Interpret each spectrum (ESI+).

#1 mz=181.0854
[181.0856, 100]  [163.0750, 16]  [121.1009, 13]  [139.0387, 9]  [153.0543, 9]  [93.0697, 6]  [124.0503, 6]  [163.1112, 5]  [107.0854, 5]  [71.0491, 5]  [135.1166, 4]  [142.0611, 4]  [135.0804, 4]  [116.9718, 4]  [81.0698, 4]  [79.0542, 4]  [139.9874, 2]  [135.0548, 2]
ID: The ion is C10H13O3+. Observed at 11.8 min.
Peak assignments: 181.0856 C10H13O3+ (precursor); 163.0750 C10H11O2+; 153.0543 C8H9O3+; 139.0387 C7H7O3+; 135.0804 C9H11O+; 107.0854 C8H11+; 93.0697 C7H9+; 81.0698 C6H9+; 79.0542 C6H7+; 71.0491 C4H7O+

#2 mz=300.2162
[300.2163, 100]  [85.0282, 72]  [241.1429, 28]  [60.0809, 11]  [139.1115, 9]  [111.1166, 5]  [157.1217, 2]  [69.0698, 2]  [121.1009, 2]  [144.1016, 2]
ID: acylcarnitine; CAR 9:1; C16H29NO4; [M+H]+. Double-bond position and branching are not determined. Observed at 11.8 min.
Peak assignments: 300.2163 C16H30NO4+ (precursor); 241.1429 C13H21O4+; 139.1115 C9H15O+; 111.1166 C8H15+; 85.0282 C4H5O2+; 60.0809 C3H10N+

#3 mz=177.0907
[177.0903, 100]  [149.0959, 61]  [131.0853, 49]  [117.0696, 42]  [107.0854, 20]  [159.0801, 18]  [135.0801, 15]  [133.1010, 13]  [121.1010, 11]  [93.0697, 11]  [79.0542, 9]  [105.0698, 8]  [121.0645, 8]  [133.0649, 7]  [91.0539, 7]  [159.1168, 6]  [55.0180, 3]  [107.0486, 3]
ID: The ion is C11H13O2+. Observed at 11.8 min.
Peak assignments: 177.0903 C11H13O2+ (precursor); 159.0801 C11H11O+; 149.0959 C10H13O+; 135.0801 C9H11O+; 133.1010 C10H13+; 133.0649 C9H9O+; 131.0853 C10H11+; 121.1010 C9H13+; 121.0645 C8H9O+; 117.0696 C9H9+; 107.0854 C8H11+; 107.0486 C7H7O+; 105.0698 C8H9+; 93.0697 C7H9+; 91.0539 C7H7+; 79.0542 C6H7+; 55.0180 C3H3O+

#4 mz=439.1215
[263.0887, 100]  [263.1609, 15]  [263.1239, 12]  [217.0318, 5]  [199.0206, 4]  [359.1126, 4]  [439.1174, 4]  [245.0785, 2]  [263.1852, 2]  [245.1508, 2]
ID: Unknown. Observed at 11.8 min.

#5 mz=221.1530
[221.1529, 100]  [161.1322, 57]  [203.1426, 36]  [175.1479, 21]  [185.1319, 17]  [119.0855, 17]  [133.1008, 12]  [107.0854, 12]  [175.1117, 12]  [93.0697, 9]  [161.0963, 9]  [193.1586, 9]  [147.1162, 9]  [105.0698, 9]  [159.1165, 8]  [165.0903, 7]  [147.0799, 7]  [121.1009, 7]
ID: The ion is C14H21O2+. Observed at 11.9 min.
Peak assignments: 221.1529 C14H21O2+ (precursor); 203.1426 C14H19O+; 193.1586 C13H21O+; 185.1319 C14H17+; 175.1479 C13H19+; 175.1117 C12H15O+; 165.0903 C10H13O2+; 161.1322 C12H17+; 161.0963 C11H13O+; 159.1165 C12H15+; 147.1162 C11H15+; 147.0799 C10H11O+; 133.1008 C10H13+; 121.1009 C9H13+; 119.0855 C9H11+; 107.0854 C8H11+; 105.0698 C8H9+; 93.0697 C7H9+

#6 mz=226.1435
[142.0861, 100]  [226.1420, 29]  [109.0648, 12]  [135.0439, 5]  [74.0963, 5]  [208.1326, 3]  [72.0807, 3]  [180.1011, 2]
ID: Ion C12H20NO3+, likely [M+H]+ of C12H19NO3; structure open. Observed at 11.9 min.
Peak assignments: 226.1420 C12H20NO3+ (precursor); 142.0861 C7H12NO2+; 109.0648 C7H9O+; 74.0963 C4H12N+

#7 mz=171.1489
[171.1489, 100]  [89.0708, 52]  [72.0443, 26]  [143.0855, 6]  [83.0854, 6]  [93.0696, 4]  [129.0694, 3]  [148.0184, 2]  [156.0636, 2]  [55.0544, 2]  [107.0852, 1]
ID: Ion C9H19N2O+, likely [M+H]+ of C9H18N2O; structure open. Observed at 11.9 min.
Peak assignments: 171.1489 C9H19N2O+ (precursor); 93.0696 C7H9+; 89.0708 C3H9N2O+; 83.0854 C6H11+; 72.0443 C3H6NO+
Chance of each structure for C9H18N2O [M+H]+: 3-Cyclohexyl-1,1-dimethylurea, CN(C)C(=O)NC1CCCCC1 0.37; not listed 0.63

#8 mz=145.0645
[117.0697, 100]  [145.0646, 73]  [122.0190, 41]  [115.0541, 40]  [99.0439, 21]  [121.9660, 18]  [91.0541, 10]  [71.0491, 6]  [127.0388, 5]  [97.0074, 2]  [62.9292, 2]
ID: The ion is C10H9O+. Observed at 11.9 min.
Peak assignments: 145.0646 C10H9O+ (precursor); 117.0697 C9H9+; 115.0541 C9H7+; 91.0541 C7H7+

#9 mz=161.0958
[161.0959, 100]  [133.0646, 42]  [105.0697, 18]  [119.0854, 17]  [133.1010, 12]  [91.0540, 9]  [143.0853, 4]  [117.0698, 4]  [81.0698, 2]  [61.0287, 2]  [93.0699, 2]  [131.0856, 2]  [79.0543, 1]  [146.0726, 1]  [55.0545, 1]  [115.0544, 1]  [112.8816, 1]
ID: The ion is C11H13O+. Observed at 11.9 min.
Peak assignments: 161.0959 C11H13O+ (precursor); 143.0853 C11H11+; 133.1010 C10H13+; 133.0646 C9H9O+; 119.0854 C9H11+; 117.0698 C9H9+; 105.0697 C8H9+; 93.0699 C7H9+; 91.0540 C7H7+; 81.0698 C6H9+

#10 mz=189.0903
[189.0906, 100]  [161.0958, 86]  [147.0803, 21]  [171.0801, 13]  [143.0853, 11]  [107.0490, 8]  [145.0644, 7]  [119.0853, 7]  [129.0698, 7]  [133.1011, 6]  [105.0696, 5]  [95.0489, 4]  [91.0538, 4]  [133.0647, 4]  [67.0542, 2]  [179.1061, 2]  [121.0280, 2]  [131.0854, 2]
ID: The ion is C12H13O2+. Observed at 12.0 min.
Peak assignments: 189.0906 C12H13O2+ (precursor); 171.0801 C12H11O+; 161.0958 C11H13O+; 147.0803 C10H11O+; 145.0644 C10H9O+; 143.0853 C11H11+; 133.1011 C10H13+; 133.0647 C9H9O+; 129.0698 C10H9+; 119.0853 C9H11+; 107.0490 C7H7O+; 105.0696 C8H9+; 95.0489 C6H7O+; 91.0538 C7H7+

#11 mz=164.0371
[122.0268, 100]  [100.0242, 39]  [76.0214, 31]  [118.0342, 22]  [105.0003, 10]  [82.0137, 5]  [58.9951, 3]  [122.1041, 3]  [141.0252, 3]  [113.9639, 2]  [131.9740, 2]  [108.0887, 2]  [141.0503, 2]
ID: Putatively N-acetyl-l-cysteine (C5H9NO3S, [M+H]+): CC(O)=NC(CS)C(=O)O. Belongs to Carboxylic acids and derivatives. Observed at 12.0 min.
Peak assignments: 122.0268 C3H8NO2S+; 105.0003 C3H5O2S+; 76.0214 C2H6NS+; 58.9951 C2H3S+

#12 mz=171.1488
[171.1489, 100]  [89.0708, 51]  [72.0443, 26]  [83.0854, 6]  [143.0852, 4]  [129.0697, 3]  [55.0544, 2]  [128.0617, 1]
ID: Ion C9H19N2O+, likely [M+H]+ of C9H18N2O; structure open. Observed at 12.0 min.
Peak assignments: 171.1489 C9H19N2O+ (precursor); 89.0708 C3H9N2O+; 83.0854 C6H11+; 72.0443 C3H6NO+
Chance of each structure for C9H18N2O [M+H]+: 3-Cyclohexyl-1,1-dimethylurea, CN(C)C(=O)NC1CCCCC1 0.37; not listed 0.63

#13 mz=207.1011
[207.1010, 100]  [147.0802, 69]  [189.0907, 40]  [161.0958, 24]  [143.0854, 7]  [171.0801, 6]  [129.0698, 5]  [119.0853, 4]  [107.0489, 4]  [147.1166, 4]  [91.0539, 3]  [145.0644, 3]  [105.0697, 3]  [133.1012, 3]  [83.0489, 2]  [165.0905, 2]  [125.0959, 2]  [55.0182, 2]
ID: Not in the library, but it fragments like 7,8-dihydroxy-3,5,7-trimethyl-8H-isochromen-6-one (CC1=CC2=C(C)C(=O)C(C)(O)C(O)C2=CO1) offset by -15.9949 = -O. (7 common, 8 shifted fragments) So [M+H]+ of C12H14O3. The formula is firmer than the structure. Observed at 12.0 min.
Peak assignments: 207.1010 C12H15O3+ (precursor); 189.0907 C12H13O2+; 161.0958 C11H13O+; 147.0802 C10H11O+; 145.0644 C10H9O+; 143.0854 C11H11+; 133.1012 C10H13+; 129.0698 C10H9+; 119.0853 C9H11+; 107.0489 C7H7O+; 105.0697 C8H9+; 91.0539 C7H7+; 55.0182 C3H3O+

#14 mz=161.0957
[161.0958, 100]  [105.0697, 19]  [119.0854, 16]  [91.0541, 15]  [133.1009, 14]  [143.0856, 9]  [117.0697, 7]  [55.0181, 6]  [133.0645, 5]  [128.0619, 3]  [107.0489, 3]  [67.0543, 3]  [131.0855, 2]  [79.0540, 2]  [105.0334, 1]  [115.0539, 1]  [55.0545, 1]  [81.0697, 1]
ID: The ion is C11H13O+. Observed at 12.0 min.
Peak assignments: 161.0958 C11H13O+ (precursor); 143.0856 C11H11+; 133.1009 C10H13+; 133.0645 C9H9O+; 131.0855 C10H11+; 128.0619 C10H8+•; 119.0854 C9H11+; 117.0697 C9H9+; 115.0539 C9H7+; 107.0489 C7H7O+; 105.0697 C8H9+; 105.0334 C7H5O+; 91.0541 C7H7+; 81.0697 C6H9+; 79.0540 C6H7+; 67.0543 C5H7+; 55.0545 C4H7+; 55.0181 C3H3O+

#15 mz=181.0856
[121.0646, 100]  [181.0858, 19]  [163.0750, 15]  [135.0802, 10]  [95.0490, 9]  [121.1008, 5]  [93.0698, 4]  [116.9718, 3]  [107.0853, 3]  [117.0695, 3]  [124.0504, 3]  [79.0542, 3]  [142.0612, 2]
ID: The ion is C10H13O3+. Observed at 12.0 min.
Peak assignments: 181.0858 C10H13O3+ (precursor); 163.0750 C10H11O2+; 135.0802 C9H11O+; 121.0646 C8H9O+; 95.0490 C6H7O+; 93.0698 C7H9+

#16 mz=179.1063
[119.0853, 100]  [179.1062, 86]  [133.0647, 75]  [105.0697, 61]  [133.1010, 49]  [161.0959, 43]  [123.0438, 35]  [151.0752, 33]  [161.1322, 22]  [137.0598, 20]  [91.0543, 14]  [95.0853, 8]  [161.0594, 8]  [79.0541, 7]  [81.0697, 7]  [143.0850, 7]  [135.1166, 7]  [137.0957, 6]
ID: The ion is C11H15O2+. Observed at 12.0 min.
Peak assignments: 179.1062 C11H15O2+ (precursor); 161.0959 C11H13O+; 151.0752 C9H11O2+; 143.0850 C11H11+; 137.0957 C9H13O+; 137.0598 C8H9O2+; 135.1166 C10H15+; 133.1010 C10H13+; 133.0647 C9H9O+; 123.0438 C7H7O2+; 119.0853 C9H11+; 105.0697 C8H9+; 95.0853 C7H11+; 91.0543 C7H7+; 81.0697 C6H9+; 79.0541 C6H7+

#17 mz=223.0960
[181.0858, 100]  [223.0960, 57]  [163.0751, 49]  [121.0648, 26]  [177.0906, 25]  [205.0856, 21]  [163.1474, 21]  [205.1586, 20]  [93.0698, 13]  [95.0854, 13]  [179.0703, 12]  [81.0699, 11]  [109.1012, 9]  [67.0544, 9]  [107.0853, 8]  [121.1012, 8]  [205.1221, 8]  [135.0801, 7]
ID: Ion C12H15O4+, likely [M+H]+ of C12H14O4; structure open. Observed at 12.0 min.
Peak assignments: 223.0960 C12H15O4+ (precursor); 205.0856 C12H13O3+; 181.0858 C10H13O3+; 179.0703 C10H11O3+; 177.0906 C11H13O2+; 163.0751 C10H11O2+; 135.0801 C9H11O+; 121.1012 C9H13+; 121.0648 C8H9O+; 109.1012 C8H13+; 107.0853 C8H11+; 95.0854 C7H11+; 93.0698 C7H9+; 81.0699 C6H9+; 67.0544 C5H7+

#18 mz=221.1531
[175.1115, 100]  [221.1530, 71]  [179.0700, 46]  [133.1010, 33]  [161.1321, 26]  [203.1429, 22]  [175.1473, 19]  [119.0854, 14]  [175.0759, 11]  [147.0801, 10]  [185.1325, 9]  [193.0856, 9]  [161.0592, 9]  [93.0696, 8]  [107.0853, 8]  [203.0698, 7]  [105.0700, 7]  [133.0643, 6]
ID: The ion is C14H21O2+. Observed at 12.0 min.
Peak assignments: 221.1530 C14H21O2+ (precursor); 203.1429 C14H19O+; 185.1325 C14H17+; 175.1473 C13H19+; 175.1115 C12H15O+; 161.1321 C12H17+; 147.0801 C10H11O+; 133.1010 C10H13+; 133.0643 C9H9O+; 119.0854 C9H11+; 107.0853 C8H11+; 105.0700 C8H9+; 93.0696 C7H9+

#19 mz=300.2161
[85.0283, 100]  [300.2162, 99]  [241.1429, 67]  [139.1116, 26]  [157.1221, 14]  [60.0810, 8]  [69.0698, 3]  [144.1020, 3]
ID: Lipid: CAR 9:1 (C16H29NO4, [M+H]+). Observed at 12.1 min.
Peak assignments: 300.2162 C16H30NO4+ (precursor); 241.1429 C13H21O4+; 157.1221 C9H17O2+; 139.1116 C9H15O+; 85.0283 C4H5O2+; 60.0810 C3H10N+

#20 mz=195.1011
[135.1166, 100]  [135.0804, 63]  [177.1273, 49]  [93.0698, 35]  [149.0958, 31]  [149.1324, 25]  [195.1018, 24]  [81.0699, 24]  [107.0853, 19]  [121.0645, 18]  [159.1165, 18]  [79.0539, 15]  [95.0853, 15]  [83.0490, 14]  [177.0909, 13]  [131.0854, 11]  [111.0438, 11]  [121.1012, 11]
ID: The ion is C11H15O3+. Observed at 12.1 min.
Peak assignments: 195.1018 C11H15O3+ (precursor); 177.0909 C11H13O2+; 149.0958 C10H13O+; 135.0804 C9H11O+; 131.0854 C10H11+; 121.1012 C9H13+; 121.0645 C8H9O+; 111.0438 C6H7O2+; 107.0853 C8H11+; 95.0853 C7H11+; 93.0698 C7H9+; 83.0490 C5H7O+; 81.0699 C6H9+; 79.0539 C6H7+

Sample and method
Source: Homo sapiens
Sample metadata: material: urine; method: LC-MS/MS positive, data-dependent MS2 setting IE2; treatment: nonsmokers
Data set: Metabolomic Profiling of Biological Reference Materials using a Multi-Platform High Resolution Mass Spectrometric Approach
Keywords: Metabolomics, Biofluid
MassIVE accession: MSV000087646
